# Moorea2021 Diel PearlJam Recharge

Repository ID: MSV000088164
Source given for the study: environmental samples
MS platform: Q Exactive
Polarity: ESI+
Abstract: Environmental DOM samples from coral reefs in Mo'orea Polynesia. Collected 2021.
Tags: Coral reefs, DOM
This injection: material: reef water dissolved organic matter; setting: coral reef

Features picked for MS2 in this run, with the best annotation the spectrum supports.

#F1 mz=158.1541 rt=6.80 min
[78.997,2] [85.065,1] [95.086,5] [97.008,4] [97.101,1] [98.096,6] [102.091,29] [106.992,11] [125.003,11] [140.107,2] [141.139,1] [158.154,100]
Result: Composition C9H20NO+; not identified further. Estimated probability 1.00.
Annotated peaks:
  85.065 = C5H9O+ loss of C4H11N
  95.086 = C7H11+ loss of C2H9NO
  98.096 = C6H12N+ loss of C3H8O
  102.091 = C5H12NO+ loss of C4H8
  158.154 = C9H20NO+ (precursor)

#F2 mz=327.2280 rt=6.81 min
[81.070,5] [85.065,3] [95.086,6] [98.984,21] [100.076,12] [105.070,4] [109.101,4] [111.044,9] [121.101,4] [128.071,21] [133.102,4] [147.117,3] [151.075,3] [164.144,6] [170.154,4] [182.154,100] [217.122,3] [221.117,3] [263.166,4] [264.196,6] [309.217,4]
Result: Composition C17H31N2O4+; not identified further. Estimated probability 1.00.
Annotated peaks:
  81.070 = C6H9+
  95.086 = C7H11+
  100.076 = C5H10NO+
  111.044 = C6H7O2+
  128.071 = C6H10NO2+
  133.102 = C10H13+
  164.144 = C11H18N+
  182.154 = C11H20NO+
  264.196 = C16H26NO2+ loss of CH5NO2
  309.217 = C17H29N2O3+ loss of H2O

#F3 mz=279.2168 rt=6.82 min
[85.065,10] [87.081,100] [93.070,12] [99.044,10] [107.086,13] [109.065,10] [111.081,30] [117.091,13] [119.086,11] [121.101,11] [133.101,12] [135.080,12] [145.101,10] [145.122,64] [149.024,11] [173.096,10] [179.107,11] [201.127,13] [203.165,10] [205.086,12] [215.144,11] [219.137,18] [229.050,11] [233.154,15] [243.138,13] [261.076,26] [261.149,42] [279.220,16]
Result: C14H31O5+; most likely C14H30O5 as [M+H]+. No structure assigned. Class: Organooxygen compounds. Estimated probability 0.91.
Annotated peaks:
  85.065 = C5H9O+
  87.081 = C5H11O+
  93.070 = C7H9+
  99.044 = C5H7O2+
  107.086 = C8H11+
  109.065 = C7H9O+
  111.081 = C7H11O+
  117.091 = C6H13O2+
  119.086 = C9H11+
  121.101 = C9H13+
  133.101 = C10H13+
  135.080 = C9H11O+
  145.101 = C11H13+
  145.122 = C8H17O2+
  203.165 = C11H23O3+ loss of C3H8O2
  279.220 = C14H31O5+ (precursor)
Chance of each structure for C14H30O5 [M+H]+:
  CCOCC(C)OCC(C)OCC(C)OCC(C)O (22%)
  2-[2-[2-(2-ethoxypropoxy)propoxy]propoxy]propan-1-ol, CCOC(C)COC(C)COC(C)COC(C)CO (10%)
  none of these (68%)
